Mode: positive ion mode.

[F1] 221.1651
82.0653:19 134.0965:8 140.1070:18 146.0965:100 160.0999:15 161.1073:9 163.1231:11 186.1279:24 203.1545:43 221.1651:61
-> C13H21N2O+; most likely C13H20N2O as [M+H]+. No structure assigned. Estimated probability 0.86. Retention 1.5 min.
Peaks:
m/z 82.0653 C5H8N+
m/z 134.0965 C9H12N+ loss of C4H9NO
m/z 140.1070 C8H14NO+ loss of C5H7N
m/z 146.0965 C10H12N+ loss of C3H9NO
m/z 160.0999 C10H12N2+•
m/z 161.1073 C10H13N2+ loss of C3H8O
m/z 163.1231 C10H15N2+ loss of C3H6O
m/z 186.1279 C13H16N+ loss of H2O + NH3
m/z 203.1545 C13H19N2+ loss of H2O
m/z 221.1651 C13H21N2O+ precursor

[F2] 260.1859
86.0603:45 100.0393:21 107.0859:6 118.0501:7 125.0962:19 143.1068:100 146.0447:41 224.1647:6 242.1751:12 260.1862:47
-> Composition C13H26NO4+; not identified further. Estimated probability 0.94. Retention 1.8 min.
Peaks:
m/z 86.0603 C4H8NO+
m/z 100.0393 C4H6NO2+
m/z 107.0859 C8H11+
m/z 118.0501 C4H8NO3+
m/z 125.0962 C8H13O+
m/z 143.1068 C8H15O2+
m/z 146.0447 C5H8NO4+
m/z 224.1647 C13H22NO2+ loss of 2 H2O
m/z 242.1751 C13H24NO3+ loss of H2O
m/z 260.1862 C13H26NO4+ precursor

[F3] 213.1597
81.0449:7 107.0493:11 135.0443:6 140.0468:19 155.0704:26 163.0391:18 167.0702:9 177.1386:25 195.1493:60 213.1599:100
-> C11H21N2O2+; most likely C11H20N2O2 as [M+H]+. No structure assigned. Estimated probability 0.97. Retention 1.8 min.
Peaks:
m/z 81.0449 C4H5N2+
m/z 107.0493 C7H7O+
m/z 177.1386 C11H17N2+ loss of 2 H2O
m/z 195.1493 C11H19N2O+ loss of H2O
m/z 213.1599 C11H21N2O2+ precursor

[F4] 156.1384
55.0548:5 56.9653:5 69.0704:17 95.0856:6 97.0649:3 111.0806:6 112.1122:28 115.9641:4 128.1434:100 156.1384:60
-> Composition C9H18NO+; not identified further. Estimated probability 0.98. Retention 1.8 min.
Peaks:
m/z 55.0548 C4H7+
m/z 69.0704 C5H9+ loss of C4H9NO
m/z 95.0856 C7H11+ loss of C2H7NO
m/z 111.0806 C7H11O+ loss of C2H7N
m/z 112.1122 C7H14N+ loss of C2H4O
m/z 128.1434 C8H18N+ loss of CO
m/z 156.1384 C9H18NO+ precursor

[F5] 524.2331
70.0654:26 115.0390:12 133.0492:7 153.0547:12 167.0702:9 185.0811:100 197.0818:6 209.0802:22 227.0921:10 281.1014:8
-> Composition C22H38NO13+; not identified further. Estimated probability 0.99. Retention 2.0 min.
Peaks:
m/z 115.0390 C5H7O3+
m/z 133.0492 C5H9O4+
m/z 153.0547 C8H9O3+
m/z 167.0702 C9H11O3+
m/z 185.0811 C9H13O4+
m/z 197.0818 C10H13O4+
m/z 209.0802 C11H13O4+
m/z 227.0921 C11H15O5+
m/z 281.1014 C14H17O6+

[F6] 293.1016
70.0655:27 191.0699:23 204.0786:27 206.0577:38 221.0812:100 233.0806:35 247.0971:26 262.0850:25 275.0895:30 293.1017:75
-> Ion C15H17O6+; neutral C15H16O6, RDBE 8; structure open. Retention 2.0 min.
Peaks:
m/z 191.0699 C11H11O3+
m/z 204.0786 C12H12O3+•
m/z 206.0577 C11H10O4+•
m/z 221.0812 C12H13O4+ loss of C3H4O2
m/z 233.0806 C13H13O4+ loss of C2H4O2
m/z 247.0971 C14H15O4+ loss of CH2O2
m/z 293.1017 C15H17O6+ precursor

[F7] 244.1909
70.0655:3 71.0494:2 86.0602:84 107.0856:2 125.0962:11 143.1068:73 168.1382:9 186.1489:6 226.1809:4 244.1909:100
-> C13H26NO3+; most likely C13H25NO3 as [M+H]+. No structure assigned. Estimated probability 0.85. Retention 2.1 min.
Peaks:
m/z 86.0602 C4H8NO+
m/z 125.0962 C8H13O+
m/z 143.1068 C8H15O2+
m/z 168.1382 C10H18NO+ loss of C3H8O2
m/z 186.1489 C10H20NO2+ loss of C3H6O
m/z 226.1809 C13H24NO2+ loss of H2O
m/z 244.1909 C13H26NO3+ precursor

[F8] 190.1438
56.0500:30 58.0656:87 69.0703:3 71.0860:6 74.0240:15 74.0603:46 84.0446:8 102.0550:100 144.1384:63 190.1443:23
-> C9H20NO3+; most likely C9H19NO3 as [M+H]+. No structure assigned. Estimated probability 0.98. Retention 2.2 min.
Structure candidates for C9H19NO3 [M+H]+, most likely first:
2-amino-4-(3-methylbutoxy)butanoic acid, CC(C)CCOCCC(N)C(=O)O 21%
2-amino-4-pentoxybutanoic acid, CCCCCOCCC(N)C(=O)O 3%
none of these 76%
Peaks:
m/z 56.0500 C3H6N+
m/z 58.0656 C3H8N+
m/z 71.0860 C5H11+
m/z 74.0240 C2H4NO2+
m/z 74.0603 C3H8NO+
m/z 84.0446 C4H6NO+
m/z 102.0550 C4H8NO2+ loss of C5H12O
m/z 144.1384 C8H18NO+ loss of CH2O2
m/z 190.1443 C9H20NO3+ precursor

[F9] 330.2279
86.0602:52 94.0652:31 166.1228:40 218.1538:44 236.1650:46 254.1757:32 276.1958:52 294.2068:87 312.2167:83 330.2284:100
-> Composition C17H32NO5+; not identified further. Estimated probability 0.98. Retention 2.2 min.
Peaks:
m/z 86.0602 C4H8NO+
m/z 94.0652 C6H8N+
m/z 166.1228 C10H16NO+
m/z 218.1538 C14H20NO+
m/z 236.1650 C14H22NO2+ loss of C3H10O3
m/z 254.1757 C14H24NO3+ loss of C3H8O2
m/z 276.1958 C17H26NO2+ loss of 3 H2O
m/z 294.2068 C17H28NO3+ loss of 2 H2O
m/z 312.2167 C17H30NO4+ loss of H2O
m/z 330.2284 C17H32NO5+ precursor

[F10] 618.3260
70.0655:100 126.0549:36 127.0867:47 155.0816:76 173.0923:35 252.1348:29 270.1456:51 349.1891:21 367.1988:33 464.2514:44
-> C29H44N7O8+; most likely C29H43N7O8 as [M+H]+. No structure assigned. Estimated probability 0.98. Retention 2.3 min.
Structure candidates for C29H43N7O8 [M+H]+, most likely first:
NCC(=O)N1CCCC1C(=O)N1CCCC1C(=O)N1CCCC1C(=O)N1CCCC1C(=O)N1CCCC1C(=O)NCC(=O)O (in silico) 20%
none of these 80%
Peaks:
m/z 70.0655 C4H8N+
m/z 126.0549 C6H8NO2+
m/z 127.0867 C6H11N2O+
m/z 155.0816 C7H11N2O2+
m/z 173.0923 C7H13N2O3+
m/z 252.1348 C12H18N3O3+
m/z 367.1988 C17H27N4O5+
m/z 464.2514 C22H34N5O6+

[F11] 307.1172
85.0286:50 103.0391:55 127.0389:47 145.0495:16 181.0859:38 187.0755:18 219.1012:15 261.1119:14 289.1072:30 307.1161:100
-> Formula only (level 4): ion C16H19O6+; adduct uncertain. Retention 2.3 min.
Peaks:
m/z 85.0286 C4H5O2+
m/z 103.0391 C4H7O3+
m/z 127.0389 C6H7O3+
m/z 145.0495 C6H9O4+
m/z 181.0859 C10H13O3+
m/z 187.0755 C12H11O2+
m/z 219.1012 C13H15O3+ loss of C3H4O3
m/z 261.1119 C15H17O4+ loss of CH2O2
m/z 289.1072 C16H17O5+ loss of H2O
m/z 307.1161 C16H19O6+ precursor

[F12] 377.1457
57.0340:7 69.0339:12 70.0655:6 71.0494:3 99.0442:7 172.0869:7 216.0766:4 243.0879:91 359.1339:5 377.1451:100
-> Putatively Riboflavin (C17H20N4O6, [M+H]+): Cc1cc2nc3c(=O)[nH]c(=O)nc-3n(CC(O)C(O)C(O)CO)c2cc1C. Retention 2.3 min.
Peaks:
m/z 57.0340 C3H5O+
m/z 69.0339 C4H5O+
m/z 71.0494 C4H7O+
m/z 99.0442 C5H7O2+
m/z 172.0869 C10H10N3+
m/z 216.0766 C11H10N3O2+
m/z 243.0879 C12H11N4O2+
m/z 359.1339 C17H19N4O5+ loss of H2O
m/z 377.1451 C17H21N4O6+ precursor

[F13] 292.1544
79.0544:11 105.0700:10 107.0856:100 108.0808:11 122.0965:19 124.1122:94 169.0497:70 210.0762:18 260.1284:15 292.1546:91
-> Composition C16H22NO4+; not identified further. Estimated probability 0.99. Retention 2.5 min.
Peaks:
m/z 79.0544 C6H7+
m/z 105.0700 C8H9+
m/z 107.0856 C8H11+
m/z 108.0808 C7H10N+
m/z 122.0965 C8H12N+
m/z 124.1122 C8H14N+
m/z 169.0497 C8H9O4+
m/z 210.0762 C10H12NO4+ loss of C6H10
m/z 260.1284 C15H18NO3+ loss of CH4O
m/z 292.1546 C16H22NO4+ precursor

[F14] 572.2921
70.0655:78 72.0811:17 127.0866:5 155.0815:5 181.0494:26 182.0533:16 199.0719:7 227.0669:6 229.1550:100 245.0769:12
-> Composition C25H42N5O10+; not identified further. Estimated probability 0.99. Retention 2.6 min.
Peaks:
m/z 70.0655 C4H8N+
m/z 72.0811 C4H10N+
m/z 127.0866 C6H11N2O+
m/z 155.0815 C7H11N2O2+
m/z 181.0494 C9H9O4+
m/z 199.0719 C8H11N2O4+
m/z 227.0669 C9H11N2O5+
m/z 229.1550 C11H21N2O3+
m/z 245.0769 C9H13N2O6+

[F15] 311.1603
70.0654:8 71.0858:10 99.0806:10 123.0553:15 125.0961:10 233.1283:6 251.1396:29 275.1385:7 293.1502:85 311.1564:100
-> No annotation. Retention 2.7 min.

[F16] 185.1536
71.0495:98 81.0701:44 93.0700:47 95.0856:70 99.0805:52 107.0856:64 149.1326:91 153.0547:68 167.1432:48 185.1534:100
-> C11H21O2+; most likely C11H20O2 as [M+H]+. No structure assigned. Estimated probability 0.95. Retention 2.7 min.
Peaks:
m/z 71.0495 C4H7O+
m/z 81.0701 C6H9+
m/z 93.0700 C7H9+ loss of C4H12O2
m/z 95.0856 C7H11+ loss of C4H10O2
m/z 99.0805 C6H11O+ loss of C5H10O
m/z 107.0856 C8H11+ loss of C3H10O2
m/z 149.1326 C11H17+ loss of 2 H2O
m/z 167.1432 C11H19O+ loss of H2O
m/z 185.1534 C11H21O2+ precursor

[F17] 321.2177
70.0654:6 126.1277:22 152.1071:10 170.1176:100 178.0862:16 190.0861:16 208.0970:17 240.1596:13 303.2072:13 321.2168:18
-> Tentative composition C18H29N2O3+. Estimated probability 0.51. Retention 2.8 min.
Peaks:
m/z 70.0654 C4H8N+
m/z 126.1277 C8H16N+
m/z 152.1071 C9H14NO+
m/z 170.1176 C9H16NO2+
m/z 178.0862 C10H12NO2+
m/z 190.0861 C11H12NO2+
m/z 208.0970 C11H14NO3+
m/z 240.1596 C13H22NO3+ loss of C5H7N
m/z 303.2072 C18H27N2O2+ loss of H2O
m/z 321.2168 C18H29N2O3+ precursor

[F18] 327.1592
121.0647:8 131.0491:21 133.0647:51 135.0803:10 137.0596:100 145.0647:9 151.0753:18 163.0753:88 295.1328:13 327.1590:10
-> Composition C20H23O4+; not identified further. Estimated probability 1.00. Retention 2.8 min.
Structure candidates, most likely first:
Secoisolariciresinol, COc1cc(CC(CO)C(CO)Cc2ccc(O)c(OC)c2)ccc1O as [M+H-2H2O]+ 30%
COc1ccc2c(c1)CC(C1COc3ccc(OC)cc3C1)CO2 as [M+H]+ 3%
none of these 67%
Peaks:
m/z 121.0647 C8H9O+
m/z 131.0491 C9H7O+
m/z 133.0647 C9H9O+
m/z 135.0803 C9H11O+
m/z 137.0596 C8H9O2+
m/z 145.0647 C10H9O+
m/z 151.0753 C9H11O2+
m/z 163.0753 C10H11O2+
m/z 295.1328 C19H19O3+ loss of CH4O
m/z 327.1590 C20H23O4+ precursor

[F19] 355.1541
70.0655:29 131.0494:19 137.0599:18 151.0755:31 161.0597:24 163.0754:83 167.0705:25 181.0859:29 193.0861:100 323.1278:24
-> The ion is best explained as C21H23O5+. Retention 2.9 min.
Peaks:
m/z 131.0494 C9H7O+
m/z 137.0599 C8H9O2+
m/z 151.0755 C9H11O2+
m/z 161.0597 C10H9O2+
m/z 163.0754 C10H11O2+
m/z 167.0705 C9H11O3+
m/z 181.0859 C10H13O3+
m/z 193.0861 C11H13O3+
m/z 323.1278 C20H19O4+ loss of CH4O

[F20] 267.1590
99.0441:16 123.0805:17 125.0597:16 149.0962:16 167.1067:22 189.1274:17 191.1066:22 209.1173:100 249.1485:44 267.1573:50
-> Composition C15H23O4+; not identified further. Estimated probability 1.00. Retention 2.9 min.
Peaks:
m/z 99.0441 C5H7O2+
m/z 123.0805 C8H11O+
m/z 125.0597 C7H9O2+
m/z 149.0962 C10H13O+
m/z 167.1067 C10H15O2+
m/z 189.1274 C13H17O+ loss of C2H6O3
m/z 191.1066 C12H15O2+ loss of C3H8O2
m/z 209.1173 C12H17O3+ loss of C3H6O
m/z 249.1485 C15H21O3+ loss of H2O
m/z 267.1573 C15H23O4+ precursor

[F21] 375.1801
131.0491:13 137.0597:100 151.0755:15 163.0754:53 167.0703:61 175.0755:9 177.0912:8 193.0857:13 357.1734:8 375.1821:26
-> Composition C21H27O6+; not identified further. Estimated probability 1.00. Retention 2.9 min.
Structure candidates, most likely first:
COc1cc(CC(CO)C(CO)Cc2cc(OC)c(O)c(OC)c2)ccc1O as [M+H-H2O]+ 18%
COc1cc(CC2COCC2Cc2cc(OC)c(O)c(OC)c2)ccc1O as [M+H]+ (in silico) 4%
none of these 78%
Peaks:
m/z 131.0491 C9H7O+
m/z 137.0597 C8H9O2+
m/z 151.0755 C9H11O2+
m/z 163.0754 C10H11O2+
m/z 167.0703 C9H11O3+
m/z 175.0755 C11H11O2+
m/z 177.0912 C11H13O2+
m/z 193.0857 C11H13O3+
m/z 375.1821 C21H27O6+ precursor

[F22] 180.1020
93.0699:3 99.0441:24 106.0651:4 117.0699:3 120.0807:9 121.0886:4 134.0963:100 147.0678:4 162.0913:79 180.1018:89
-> C10H14NO2+; most likely C10H13NO2 as [M+H]+. No structure assigned. Estimated probability 0.86. Retention 3.0 min.
Peaks:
m/z 99.0441 C5H7O2+ loss of C5H7N
m/z 106.0651 C7H8N+ loss of C3H6O2
m/z 120.0807 C8H10N+ loss of C2H4O2
m/z 134.0963 C9H12N+ loss of CH2O2
m/z 162.0913 C10H12NO+ loss of H2O
m/z 180.1018 C10H14NO2+ precursor

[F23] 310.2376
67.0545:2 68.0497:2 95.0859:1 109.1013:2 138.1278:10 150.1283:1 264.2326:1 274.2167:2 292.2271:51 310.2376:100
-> Composition C18H32NO3+; not identified further. Estimated probability 0.99. Retention 3.4 min.
Peaks:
m/z 138.1278 C9H16N+
m/z 292.2271 C18H30NO2+ loss of H2O
m/z 310.2376 C18H32NO3+ precursor

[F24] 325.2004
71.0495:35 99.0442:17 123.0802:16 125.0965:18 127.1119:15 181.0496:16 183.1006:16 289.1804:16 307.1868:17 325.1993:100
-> Composition C18H29O5+; not identified further. Estimated probability 1.00. Retention 3.5 min.
Peaks:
m/z 71.0495 C4H7O+
m/z 99.0442 C5H7O2+
m/z 123.0802 C8H11O+
m/z 125.0965 C8H13O+
m/z 127.1119 C8H15O+
m/z 181.0496 C9H9O4+
m/z 289.1804 C18H25O3+ loss of 2 H2O
m/z 325.1993 C18H29O5+ precursor

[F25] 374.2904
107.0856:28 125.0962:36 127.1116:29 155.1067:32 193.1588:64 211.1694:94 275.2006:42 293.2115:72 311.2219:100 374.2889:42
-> Level 4: C20H40NO5+. Retention 3.5 min.
Peaks:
m/z 107.0856 C8H11+
m/z 125.0962 C8H13O+
m/z 127.1116 C8H15O+
m/z 155.1067 C9H15O2+
m/z 193.1588 C13H21O+
m/z 211.1694 C13H23O2+
m/z 275.2006 C18H27O2+ loss of C2H13NO3
m/z 293.2115 C18H29O3+ loss of C2H11NO2
m/z 311.2219 C18H31O4+ loss of C2H9NO
m/z 374.2889 C20H40NO5+ precursor

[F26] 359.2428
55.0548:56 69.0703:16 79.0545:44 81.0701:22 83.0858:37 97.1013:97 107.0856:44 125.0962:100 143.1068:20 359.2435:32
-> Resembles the [M+H]+ spectrum of Bonactin (CCC(O)CC1CCC(C(C)C(=O)OC(C)CC2CCC(C(C)C(=O)O)O2)O1, m/z 401.2534); the precursor differs by -C2H2O. (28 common, 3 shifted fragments) Ion C19H35O6+, neutral C19H34O6. The link is tentative. Retention 3.7 min.
Peaks:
m/z 55.0548 C4H7+
m/z 69.0703 C5H9+
m/z 79.0545 C6H7+
m/z 81.0701 C6H9+
m/z 83.0858 C6H11+
m/z 97.1013 C7H13+
m/z 107.0856 C8H11+
m/z 125.0962 C8H13O+
m/z 143.1068 C8H15O2+
m/z 359.2435 C19H35O6+ precursor

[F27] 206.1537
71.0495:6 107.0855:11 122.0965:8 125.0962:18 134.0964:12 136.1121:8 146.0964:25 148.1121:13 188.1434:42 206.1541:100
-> Composition C13H20NO+; not identified further. Estimated probability 0.98. Retention 3.7 min.
Peaks:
m/z 71.0495 C4H7O+
m/z 107.0855 C8H11+ loss of C5H9NO
m/z 122.0965 C8H12N+ loss of C5H8O
m/z 125.0962 C8H13O+ loss of C5H7N
m/z 134.0964 C9H12N+ loss of C4H8O
m/z 136.1121 C9H14N+ loss of C4H6O
m/z 146.0964 C10H12N+ loss of C3H8O
m/z 148.1121 C10H14N+ loss of C3H6O
m/z 188.1434 C13H18N+ loss of H2O
m/z 206.1541 C13H20NO+ precursor

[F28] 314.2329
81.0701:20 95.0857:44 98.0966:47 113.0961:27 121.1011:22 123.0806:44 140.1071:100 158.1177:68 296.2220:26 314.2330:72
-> Composition C17H32NO4+; not identified further. Estimated probability 1.00. Retention 3.8 min.
Peaks:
m/z 81.0701 C6H9+
m/z 95.0857 C7H11+
m/z 98.0966 C6H12N+
m/z 113.0961 C7H13O+
m/z 121.1011 C9H13+
m/z 123.0806 C8H11O+
m/z 140.1071 C8H14NO+
m/z 158.1177 C8H16NO2+
m/z 296.2220 C17H30NO3+ loss of H2O
m/z 314.2330 C17H32NO4+ precursor

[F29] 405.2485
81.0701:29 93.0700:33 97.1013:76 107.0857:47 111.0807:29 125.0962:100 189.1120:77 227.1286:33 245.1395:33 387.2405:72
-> Level 4: C20H36O8 | [M+H]+. Retention 3.9 min.
Peaks:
m/z 81.0701 C6H9+
m/z 93.0700 C7H9+
m/z 97.1013 C7H13+
m/z 107.0857 C8H11+
m/z 111.0807 C7H11O+
m/z 125.0962 C8H13O+
m/z 189.1120 C9H17O4+
m/z 227.1286 C12H19O4+
m/z 245.1395 C12H21O5+

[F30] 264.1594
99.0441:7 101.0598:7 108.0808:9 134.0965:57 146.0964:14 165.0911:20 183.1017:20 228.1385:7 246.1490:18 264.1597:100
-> Composition C15H22NO3+; not identified further. Estimated probability 0.99. Retention 4.0 min.
Peaks:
m/z 99.0441 C5H7O2+
m/z 101.0598 C5H9O2+
m/z 108.0808 C7H10N+
m/z 134.0965 C9H12N+
m/z 146.0964 C10H12N+
m/z 165.0911 C10H13O2+ loss of C5H9NO
m/z 183.1017 C10H15O3+ loss of C5H7N
m/z 228.1385 C15H18NO+ loss of 2 H2O
m/z 246.1490 C15H20NO2+ loss of H2O
m/z 264.1597 C15H22NO3+ precursor

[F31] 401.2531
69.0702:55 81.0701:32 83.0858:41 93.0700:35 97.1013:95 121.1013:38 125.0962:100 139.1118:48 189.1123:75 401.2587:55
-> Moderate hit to Bonactin, CCC(O)CC1CCC(C(C)C(=O)OC(C)CC2CCC(C(C)C(=O)O)O2)O1; C21H36O7 as [M+H]+. The formula is firmer than the structure. Retention 4.0 min.
Peaks:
m/z 69.0702 C5H9+
m/z 81.0701 C6H9+
m/z 83.0858 C6H11+
m/z 93.0700 C7H9+
m/z 97.1013 C7H13+
m/z 121.1013 C9H13+
m/z 125.0962 C8H13O+
m/z 139.1118 C9H15O+

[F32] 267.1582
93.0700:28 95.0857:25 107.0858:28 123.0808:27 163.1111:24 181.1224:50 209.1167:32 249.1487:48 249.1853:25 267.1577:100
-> Composition C15H23O4+; not identified further. Estimated probability 1.00. Retention 4.1 min.
Structure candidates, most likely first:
CC1=COC2OC3(C)CCC4C(C)CCC1C24OO3 as [M+H]+ 7%
Dihydroartemisinin, CC1CCC2C(C)C(O)OC3OC4(C)CCC1C32OO4 as [M+H-H2O]+ 5%
none of these 88%
Peaks:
m/z 93.0700 C7H9+
m/z 95.0857 C7H11+
m/z 107.0858 C8H11+
m/z 123.0808 C8H11O+
m/z 163.1111 C11H15O+
m/z 181.1224 C11H17O2+ loss of C4H6O2
m/z 209.1167 C12H17O3+ loss of C3H6O
m/z 249.1487 C15H21O3+ loss of H2O
m/z 267.1577 C15H23O4+ precursor

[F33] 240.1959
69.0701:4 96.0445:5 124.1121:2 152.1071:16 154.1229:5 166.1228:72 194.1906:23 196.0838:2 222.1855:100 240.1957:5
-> C14H26NO2+; most likely C14H25NO2 as [M+H]+. No structure assigned. Estimated probability 0.83. Retention 4.1 min.
Peaks:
m/z 96.0445 C5H6NO+
m/z 152.1071 C9H14NO+ loss of C5H12O
m/z 154.1229 C9H16NO+ loss of C5H10O
m/z 166.1228 C10H16NO+ loss of C4H10O
m/z 194.1906 C13H24N+ loss of CH2O2
m/z 222.1855 C14H24NO+ loss of H2O
m/z 240.1957 C14H26NO2+ precursor

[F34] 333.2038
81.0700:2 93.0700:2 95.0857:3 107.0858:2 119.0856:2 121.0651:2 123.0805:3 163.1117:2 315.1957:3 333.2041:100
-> Composition C18H30NaO4+; not identified further. This ion alone may not settle the call. Estimated probability 0.98. Retention 4.2 min.
Peaks:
m/z 81.0700 C6H9+
m/z 93.0700 C7H9+
m/z 95.0857 C7H11+
m/z 107.0858 C8H11+
m/z 119.0856 C9H11+
m/z 121.0651 C8H9O+
m/z 123.0805 C8H11O+
m/z 163.1117 C11H15O+
m/z 333.2041 C18H30NaO4+ precursor

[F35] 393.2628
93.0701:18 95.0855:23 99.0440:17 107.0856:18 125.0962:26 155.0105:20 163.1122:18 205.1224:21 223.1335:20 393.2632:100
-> Composition C23H37O5+; not identified further. Estimated probability 0.98. Retention 4.3 min.
Peaks:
m/z 93.0701 C7H9+
m/z 95.0855 C7H11+
m/z 99.0440 C5H7O2+
m/z 107.0856 C8H11+
m/z 125.0962 C8H13O+
m/z 163.1122 C11H15O+
m/z 205.1224 C13H17O2+
m/z 223.1335 C13H19O3+
m/z 393.2632 C23H37O5+ precursor

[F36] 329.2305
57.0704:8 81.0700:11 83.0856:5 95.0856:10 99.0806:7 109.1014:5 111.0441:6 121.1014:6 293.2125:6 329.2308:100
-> Composition C18H33O5+; not identified further. Estimated probability 1.00. Retention 4.4 min.
Peaks:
m/z 57.0704 C4H9+
m/z 81.0700 C6H9+
m/z 83.0856 C6H11+
m/z 95.0856 C7H11+
m/z 99.0806 C6H11O+
m/z 109.1014 C8H13+
m/z 111.0441 C6H7O2+
m/z 121.1014 C9H13+
m/z 329.2308 C18H33O5+ precursor

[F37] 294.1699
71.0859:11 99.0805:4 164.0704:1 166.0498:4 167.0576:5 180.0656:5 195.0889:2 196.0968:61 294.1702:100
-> Composition C16H24NO4+; not identified further. Estimated probability 1.00. Retention 4.6 min.
Peaks:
m/z 71.0859 C5H11+
m/z 99.0805 C6H11O+
m/z 166.0498 C8H8NO3+
m/z 180.0656 C9H10NO3+
m/z 196.0968 C10H14NO3+ loss of C6H10O
m/z 294.1702 C16H24NO4+ precursor

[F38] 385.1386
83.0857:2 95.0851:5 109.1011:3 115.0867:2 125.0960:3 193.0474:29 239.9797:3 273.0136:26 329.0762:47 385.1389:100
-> C16H27NaO7P+; most likely C16H27O7P as [M+Na]+. No structure assigned. Estimated probability 0.92. Retention 4.6 min.
Structure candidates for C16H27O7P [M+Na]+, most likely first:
CCCCOP(=O)(OCCCC)Oc1cc(OC)c(O)c(OC)c1 (in silico) 12%
CCCCOP(=O)(OCCCC)Oc1cc(O)c(OC)c(OC)c1 (in silico) 4%
none of these 84%
Peaks:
m/z 83.0857 C6H11+
m/z 95.0851 C7H11+
m/z 109.1011 C8H13+
m/z 125.0960 C8H13O+
m/z 193.0474 C8H10NaO4+
m/z 273.0136 C8H11NaO7P+
m/z 329.0762 C12H19NaO7P+ loss of C4H8
m/z 385.1389 C16H27NaO7P+ precursor

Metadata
Species: Homo sapiens
Mass spectrometer: Q Exactive
Study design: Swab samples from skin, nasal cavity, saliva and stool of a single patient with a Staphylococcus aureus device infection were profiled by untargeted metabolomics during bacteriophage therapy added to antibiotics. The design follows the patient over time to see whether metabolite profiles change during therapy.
Run details: material: saliva swab; time: day 6; treatment: bacteriophage therapy with antibiotics; extract: methanol-water (4:1); clinical group: Staphylococcus aureus device infection; method: C18 reverse phase, positive ESI, Q Exactive
Study: Bacteriophage
Keywords: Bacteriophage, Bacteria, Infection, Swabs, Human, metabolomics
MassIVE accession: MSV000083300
